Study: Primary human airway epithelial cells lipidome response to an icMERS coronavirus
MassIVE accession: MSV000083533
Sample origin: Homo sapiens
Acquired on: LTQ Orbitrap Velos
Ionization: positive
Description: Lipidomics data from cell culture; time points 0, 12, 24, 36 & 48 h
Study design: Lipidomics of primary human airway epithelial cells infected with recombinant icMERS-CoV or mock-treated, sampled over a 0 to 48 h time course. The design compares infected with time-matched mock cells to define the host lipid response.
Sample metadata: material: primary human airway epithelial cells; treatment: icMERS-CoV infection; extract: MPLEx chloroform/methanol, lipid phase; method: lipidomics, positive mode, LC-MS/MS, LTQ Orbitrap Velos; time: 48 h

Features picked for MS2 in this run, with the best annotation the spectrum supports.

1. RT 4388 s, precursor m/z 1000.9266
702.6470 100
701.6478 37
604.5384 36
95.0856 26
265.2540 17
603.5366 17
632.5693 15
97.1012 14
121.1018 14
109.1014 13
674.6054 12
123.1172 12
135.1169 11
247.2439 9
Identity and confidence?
Level 3: TG 61:3 | C64H118O6 | [M+NH4]+. Only the total of carbons and double bonds is known.
Peak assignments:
  95.0856: C7H11+
  97.1012: C7H13+
  109.1014: C8H13+
  121.1018: C9H13+
  123.1172: C9H15+
  135.1169: C10H15+
  265.2540: C18H33O+
  603.5366: C39H71O4+
  701.6478: C46H85O4+

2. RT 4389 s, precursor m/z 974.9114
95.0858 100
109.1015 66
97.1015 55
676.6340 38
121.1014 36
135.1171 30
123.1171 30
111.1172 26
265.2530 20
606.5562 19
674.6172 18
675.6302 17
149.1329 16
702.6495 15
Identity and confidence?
Ion C62H120NO6+, likely [M+NH4]+ of C62H116O6; structure open. Likely class: Glycerolipids. Confidence 0.96.
Peak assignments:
  95.0858: C7H11+
  97.1015: C7H13+
  109.1015: C8H13+
  111.1172: C8H15+
  121.1014: C9H13+
  123.1171: C9H15+
  135.1171: C10H15+
  149.1329: C11H17+
  265.2530: C18H33O+
  675.6302: C44H83O4+
  702.6495: C46H86O4+•

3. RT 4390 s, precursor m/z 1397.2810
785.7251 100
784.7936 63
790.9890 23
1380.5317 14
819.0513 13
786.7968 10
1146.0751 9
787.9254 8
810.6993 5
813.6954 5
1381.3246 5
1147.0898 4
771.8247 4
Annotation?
No annotation.

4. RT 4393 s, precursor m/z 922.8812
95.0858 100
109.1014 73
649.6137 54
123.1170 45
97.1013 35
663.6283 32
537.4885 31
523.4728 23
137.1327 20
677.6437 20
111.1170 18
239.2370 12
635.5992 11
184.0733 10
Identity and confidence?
Level 3: TG 55:0 | C58H112O6 | [M+NH4]+. Only the total of carbons and double bonds is known.
Peak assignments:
  95.0858: C7H11+
  97.1013: C7H13+
  109.1014: C8H13+
  111.1170: C8H15+
  123.1170: C9H15+
  137.1327: C10H17+
  239.2370: C16H31O+
  523.4728: C33H63O4+
  537.4885: C34H65O4+
  635.5992: C41H79O4+
  649.6137: C42H81O4+
  663.6283: C43H83O4+
  677.6437: C44H85O4+

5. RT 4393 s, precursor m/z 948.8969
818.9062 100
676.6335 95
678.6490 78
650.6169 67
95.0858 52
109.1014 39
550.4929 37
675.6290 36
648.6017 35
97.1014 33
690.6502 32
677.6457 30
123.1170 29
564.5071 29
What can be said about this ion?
Ion formula C60H118NO6+; adduct and structure open. Likely class: Glycerolipids. Confidence 0.99.
Peak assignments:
  95.0858: C7H11+
  97.1014: C7H13+
  109.1014: C8H13+
  123.1170: C9H15+
  675.6290: C44H83O4+
  677.6457: C44H85O4+
  818.9062: C56H116NO+

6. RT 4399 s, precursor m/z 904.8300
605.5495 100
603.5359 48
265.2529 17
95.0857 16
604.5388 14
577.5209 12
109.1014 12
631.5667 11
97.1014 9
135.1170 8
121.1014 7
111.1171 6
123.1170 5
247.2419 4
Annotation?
[M+NH4]+ of TG 54:2, C57H106O6 (rule-based lipid annotation). Only the total of carbons and double bonds is known.
Peak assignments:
  95.0857: C7H11+
  97.1014: C7H13+
  109.1014: C8H13+
  111.1171: C8H15+
  121.1014: C9H13+
  123.1170: C9H15+
  135.1170: C10H15+
  247.2419: C18H31+
  265.2529: C18H33O+
  577.5209: C37H69O4+
  603.5359: C39H71O4+
  605.5495: C39H73O4+
  631.5667: C41H75O4+

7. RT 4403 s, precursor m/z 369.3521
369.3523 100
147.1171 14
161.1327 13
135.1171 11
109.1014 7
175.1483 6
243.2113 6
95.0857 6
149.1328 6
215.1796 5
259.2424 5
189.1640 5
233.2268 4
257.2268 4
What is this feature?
Ion formula C27H45+; adduct and structure open. Likely class: Steroids and steroid derivatives. Confidence 1.00.
Peak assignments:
  95.0857: C7H11+
  109.1014: C8H13+
  135.1171: C10H15+
  147.1171: C11H15+
  149.1328: C11H17+
  161.1327: C12H17+
  175.1483: C13H19+
  189.1640: C14H21+
  215.1796: C16H23+
  233.2268: C17H29+
  243.2113: C18H27+
  257.2268: C19H29+
  259.2424: C19H31+
  369.3523: C27H45+ (precursor)

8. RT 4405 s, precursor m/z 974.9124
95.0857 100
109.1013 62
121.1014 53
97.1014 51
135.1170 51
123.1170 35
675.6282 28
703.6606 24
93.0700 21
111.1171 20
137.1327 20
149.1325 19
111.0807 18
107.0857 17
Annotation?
triacylglycerol; TG 59:2; C62H116O6; [M+NH4]+.
Peak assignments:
  93.0700: C7H9+
  95.0857: C7H11+
  97.1014: C7H13+
  107.0857: C8H11+
  109.1013: C8H13+
  111.0807: C7H11O+
  111.1171: C8H15+
  121.1014: C9H13+
  123.1170: C9H15+
  135.1170: C10H15+
  137.1327: C10H17+
  149.1325: C11H17+
  675.6282: C44H83O4+
  703.6606: C46H87O4+

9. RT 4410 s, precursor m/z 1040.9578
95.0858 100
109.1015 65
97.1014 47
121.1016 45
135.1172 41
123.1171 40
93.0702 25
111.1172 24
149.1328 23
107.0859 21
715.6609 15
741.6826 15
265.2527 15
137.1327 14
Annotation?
Ion C67H126NO6+, likely [M+NH4]+ of C67H122O6; structure open. Likely class: Glycerolipids. Confidence 0.98.
Peak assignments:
  93.0702: C7H9+
  95.0858: C7H11+
  97.1014: C7H13+
  107.0859: C8H11+
  109.1015: C8H13+
  111.1172: C8H15+
  121.1016: C9H13+
  123.1171: C9H15+
  135.1172: C10H15+
  137.1327: C10H17+
  149.1328: C11H17+
  265.2527: C18H33O+
  715.6609: C47H87O4+

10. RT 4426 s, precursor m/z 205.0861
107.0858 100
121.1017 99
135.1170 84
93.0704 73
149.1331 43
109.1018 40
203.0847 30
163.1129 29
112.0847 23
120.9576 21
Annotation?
Ion formula C12H13O3+; adduct and structure open. Confidence 0.97.
Peak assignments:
  93.0704: C7H9+
  107.0858: C8H11+ (loss of C4H2O3)
  121.1017: C9H13+ (loss of C3O3)

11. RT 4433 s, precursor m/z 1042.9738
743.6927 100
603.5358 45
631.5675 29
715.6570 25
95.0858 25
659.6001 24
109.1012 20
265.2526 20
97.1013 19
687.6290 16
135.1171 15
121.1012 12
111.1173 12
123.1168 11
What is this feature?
Ion formula probably C67H128NO6+.
Peak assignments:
  95.0858: C7H11+
  97.1013: C7H13+
  109.1012: C8H13+
  111.1173: C8H15+
  121.1012: C9H13+
  123.1168: C9H15+
  135.1171: C10H15+
  265.2526: C18H33O+
  603.5358: C39H71O4+
  631.5675: C41H75O4+
  659.6001: C43H79O4+
  687.6290: C45H83O4+
  743.6927: C49H91O4+

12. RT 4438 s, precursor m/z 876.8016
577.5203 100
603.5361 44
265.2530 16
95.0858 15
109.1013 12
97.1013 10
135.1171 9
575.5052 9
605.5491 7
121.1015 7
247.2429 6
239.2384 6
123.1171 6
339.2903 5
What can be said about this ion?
Lipid: TG 52:2 (C55H102O6, [M+NH4]+). Sum composition; the individual chains are not resolved.
Peak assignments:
  95.0858: C7H11+
  97.1013: C7H13+
  109.1013: C8H13+
  121.1015: C9H13+
  123.1171: C9H15+
  135.1171: C10H15+
  239.2384: C16H31O+
  247.2429: C18H31+
  265.2530: C18H33O+
  339.2903: C21H39O3+
  575.5052: C37H67O4+
  577.5203: C37H69O4+
  603.5361: C39H71O4+
  605.5491: C39H73O4+

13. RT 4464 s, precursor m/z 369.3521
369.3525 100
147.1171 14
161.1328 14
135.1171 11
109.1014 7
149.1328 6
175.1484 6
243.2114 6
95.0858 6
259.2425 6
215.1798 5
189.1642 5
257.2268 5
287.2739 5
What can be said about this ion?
Ion formula C27H45+; adduct and structure open. Likely class: Steroids and steroid derivatives. Confidence 1.00.
Peak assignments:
  95.0858: C7H11+
  109.1014: C8H13+
  135.1171: C10H15+
  147.1171: C11H15+
  149.1328: C11H17+
  161.1328: C12H17+
  175.1484: C13H19+
  189.1642: C14H21+
  215.1798: C16H23+
  243.2114: C18H27+
  257.2268: C19H29+
  259.2425: C19H31+
  287.2739: C21H35+ (loss of C6H10)
  369.3525: C27H45+ (precursor)

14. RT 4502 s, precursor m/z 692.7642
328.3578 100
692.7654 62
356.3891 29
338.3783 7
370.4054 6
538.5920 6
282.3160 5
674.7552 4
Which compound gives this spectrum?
Formula only (level 4): ion C47H98NO+; adduct uncertain.
Peak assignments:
  282.3160: C19H40N+
  328.3578: C21H46NO+
  338.3783: C23H48N+
  356.3891: C23H50NO+
  370.4054: C24H52NO+
  538.5920: C36H76NO+
  674.7552: C47H96N+ (loss of H2O)
  692.7654: C47H98NO+ (precursor)

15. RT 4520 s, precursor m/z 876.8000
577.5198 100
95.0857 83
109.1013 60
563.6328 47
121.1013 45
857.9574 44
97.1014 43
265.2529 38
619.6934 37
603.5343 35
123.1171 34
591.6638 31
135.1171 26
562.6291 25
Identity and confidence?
Ion formula C55H106NO6+; adduct and structure open. Likely class: Glycerolipids. Confidence 0.99.
Peak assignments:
  95.0857: C7H11+
  97.1014: C7H13+
  109.1013: C8H13+
  121.1013: C9H13+
  123.1171: C9H15+
  135.1171: C10H15+
  265.2529: C18H33O+
  562.6291: C39H80N+
  577.5198: C37H69O4+
  603.5343: C39H71O4+

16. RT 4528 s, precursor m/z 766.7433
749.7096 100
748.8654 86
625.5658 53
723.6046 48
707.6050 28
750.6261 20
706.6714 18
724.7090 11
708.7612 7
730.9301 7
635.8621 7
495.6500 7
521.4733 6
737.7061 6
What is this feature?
No annotation.

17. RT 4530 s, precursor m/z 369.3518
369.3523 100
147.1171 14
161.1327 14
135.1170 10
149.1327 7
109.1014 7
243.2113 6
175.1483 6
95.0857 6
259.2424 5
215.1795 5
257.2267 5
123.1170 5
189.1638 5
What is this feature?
Ion formula C27H45+; adduct and structure open. Likely class: Steroids and steroid derivatives. Confidence 1.00.
Peak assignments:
  95.0857: C7H11+
  109.1014: C8H13+
  123.1170: C9H15+
  135.1170: C10H15+
  147.1171: C11H15+
  149.1327: C11H17+
  161.1327: C12H17+
  175.1483: C13H19+
  189.1638: C14H21+
  215.1795: C16H23+
  243.2113: C18H27+
  257.2267: C19H29+
  259.2424: C19H31+
  369.3523: C27H45+ (precursor)

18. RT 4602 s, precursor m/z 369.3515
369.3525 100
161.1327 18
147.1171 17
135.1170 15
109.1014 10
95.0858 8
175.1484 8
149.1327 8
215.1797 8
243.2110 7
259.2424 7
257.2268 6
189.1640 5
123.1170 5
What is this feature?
Ion formula C27H45+; adduct and structure open. Likely class: Steroids and steroid derivatives. Confidence 1.00.
Peak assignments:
  95.0858: C7H11+
  109.1014: C8H13+
  123.1170: C9H15+
  135.1170: C10H15+
  147.1171: C11H15+
  149.1327: C11H17+
  161.1327: C12H17+
  175.1484: C13H19+
  189.1640: C14H21+
  215.1797: C16H23+
  243.2110: C18H27+
  257.2268: C19H29+
  259.2424: C19H31+
  369.3525: C27H45+ (precursor)

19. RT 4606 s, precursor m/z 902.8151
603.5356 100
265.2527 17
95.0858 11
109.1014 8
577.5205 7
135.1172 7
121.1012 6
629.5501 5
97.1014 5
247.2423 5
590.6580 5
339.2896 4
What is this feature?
[M+NH4]+ of TG 54:3, C57H104O6 (rule-based lipid annotation).
Peak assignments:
  95.0858: C7H11+
  97.1014: C7H13+
  109.1014: C8H13+
  121.1012: C9H13+
  135.1172: C10H15+
  247.2423: C18H31+
  265.2527: C18H33O+
  339.2896: C21H39O3+
  577.5205: C37H69O4+
  590.6580: C41H84N+
  603.5356: C39H71O4+
  629.5501: C41H73O4+

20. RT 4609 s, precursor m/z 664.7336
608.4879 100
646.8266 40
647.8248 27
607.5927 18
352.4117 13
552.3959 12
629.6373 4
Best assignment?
No confident match or formula.

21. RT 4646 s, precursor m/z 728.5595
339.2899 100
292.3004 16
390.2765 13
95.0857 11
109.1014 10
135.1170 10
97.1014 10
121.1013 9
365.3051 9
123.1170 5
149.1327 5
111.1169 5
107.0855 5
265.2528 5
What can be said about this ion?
Ion C41H79NO7P+, likely [M+H]+ of C41H78NO7P; structure open. Likely class: Glycerophospholipids. Confidence 0.96.
Peak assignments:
  95.0857: C7H11+
  97.1014: C7H13+
  107.0855: C8H11+
  109.1014: C8H13+
  111.1169: C8H15+
  121.1013: C9H13+
  123.1170: C9H15+
  135.1170: C10H15+
  149.1327: C11H17+
  265.2528: C18H33O+
  292.3004: C20H38N+
  339.2899: C21H39O3+
  365.3051: C23H41O3+
  390.2765: C20H41NO4P+

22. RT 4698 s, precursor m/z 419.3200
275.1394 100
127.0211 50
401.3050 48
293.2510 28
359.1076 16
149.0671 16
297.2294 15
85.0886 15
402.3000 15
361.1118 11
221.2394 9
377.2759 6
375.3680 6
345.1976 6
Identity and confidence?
No annotation.

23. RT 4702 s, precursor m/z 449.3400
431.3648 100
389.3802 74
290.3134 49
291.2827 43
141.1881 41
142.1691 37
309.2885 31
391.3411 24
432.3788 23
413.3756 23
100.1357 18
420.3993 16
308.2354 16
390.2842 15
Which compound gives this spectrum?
Unknown.

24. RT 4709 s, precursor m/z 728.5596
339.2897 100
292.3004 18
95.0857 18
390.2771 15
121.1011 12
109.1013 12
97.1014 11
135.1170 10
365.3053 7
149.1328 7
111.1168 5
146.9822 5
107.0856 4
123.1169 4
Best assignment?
Ion C41H79NO7P+, likely [M+H]+ of C41H78NO7P; structure open. Likely class: Glycerophospholipids. Confidence 0.94.
Peak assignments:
  95.0857: C7H11+
  97.1014: C7H13+
  107.0856: C8H11+
  109.1013: C8H13+
  111.1168: C8H15+
  121.1011: C9H13+
  123.1169: C9H15+
  135.1170: C10H15+
  149.1328: C11H17+
  292.3004: C20H38N+
  339.2897: C21H39O3+
  365.3053: C23H41O3+
  390.2771: C20H41NO4P+

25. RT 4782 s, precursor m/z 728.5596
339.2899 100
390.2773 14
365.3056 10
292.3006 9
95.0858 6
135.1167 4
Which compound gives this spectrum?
Ion C41H79NO7P+, likely [M+H]+ of C41H78NO7P; structure open. Likely class: Glycerophospholipids. Confidence 0.96.
Peak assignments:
  95.0858: C7H11+
  135.1167: C10H15+
  292.3006: C20H38N+
  339.2899: C21H39O3+
  365.3056: C23H41O3+
  390.2773: C20H41NO4P+

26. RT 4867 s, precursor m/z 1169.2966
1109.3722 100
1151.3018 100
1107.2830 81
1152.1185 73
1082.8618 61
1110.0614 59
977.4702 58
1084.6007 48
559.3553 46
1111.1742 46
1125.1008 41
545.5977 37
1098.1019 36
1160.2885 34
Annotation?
No annotation.

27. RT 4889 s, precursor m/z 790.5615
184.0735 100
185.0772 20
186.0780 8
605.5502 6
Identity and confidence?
Ion C42H81NO10P+, likely [M+H]+ of C42H80NO10P; structure open. Likely class: Glycerophospholipids. Confidence 0.93.
Peak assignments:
  184.0735: C5H15NO4P+
  605.5502: C39H73O4+

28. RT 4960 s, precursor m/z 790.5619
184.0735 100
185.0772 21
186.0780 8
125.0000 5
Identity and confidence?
Ion C42H81NO10P+, likely [M+H]+ of C42H80NO10P; structure open. Likely class: Glycerophospholipids. Confidence 0.93.
Peak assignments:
  125.0000: C2H6O4P+
  184.0735: C5H15NO4P+

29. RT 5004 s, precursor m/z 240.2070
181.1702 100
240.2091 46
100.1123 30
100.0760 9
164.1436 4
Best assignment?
Best formula C13H25N3O as [M+H]+; not identified further.
Peak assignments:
  100.0760: C5H10NO+
  100.1123: C6H14N+
  164.1436: C11H18N+ (loss of C2H8N2O)
  181.1702: C11H21N2+ (loss of C2H5NO)
  240.2091: C13H26N3O+ (precursor)

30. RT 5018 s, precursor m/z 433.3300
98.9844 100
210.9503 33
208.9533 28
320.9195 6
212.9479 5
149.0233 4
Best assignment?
No annotation.

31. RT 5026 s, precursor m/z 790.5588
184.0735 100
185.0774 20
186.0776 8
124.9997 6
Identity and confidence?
Ion C42H81NO10P+, likely [M+H]+ of C42H80NO10P; structure open. Likely class: Glycerophospholipids. Confidence 0.92.
Peak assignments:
  124.9997: C2H6O4P+
  184.0735: C5H15NO4P+

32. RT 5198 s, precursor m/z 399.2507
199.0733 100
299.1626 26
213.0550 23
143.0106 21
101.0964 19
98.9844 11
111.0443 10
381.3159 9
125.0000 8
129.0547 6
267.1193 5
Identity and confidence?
[M+H]+ of C18H39O7P. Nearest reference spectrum Tri(butoxyethyl)phosphate, CCCCOCCOP(=O)(OCCOCCCC)OCCOCCCC; the fit is partial, so an isomer is as likely. Compound class: Organic acids and derivatives / Organic phosphoric acids and derivatives.
Peak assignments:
  98.9844: H4O4P+
  101.0964: C6H13O+
  125.0000: C2H6O4P+
  143.0106: C2H8O5P+
  199.0733: C6H16O5P+
  299.1626: C12H28O6P+

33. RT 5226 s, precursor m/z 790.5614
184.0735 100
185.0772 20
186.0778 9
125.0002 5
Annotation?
Ion C42H81NO10P+, likely [M+H]+ of C42H80NO10P; structure open. Likely class: Glycerophospholipids. Confidence 0.92.
Peak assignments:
  125.0002: C2H6O4P+
  184.0735: C5H15NO4P+
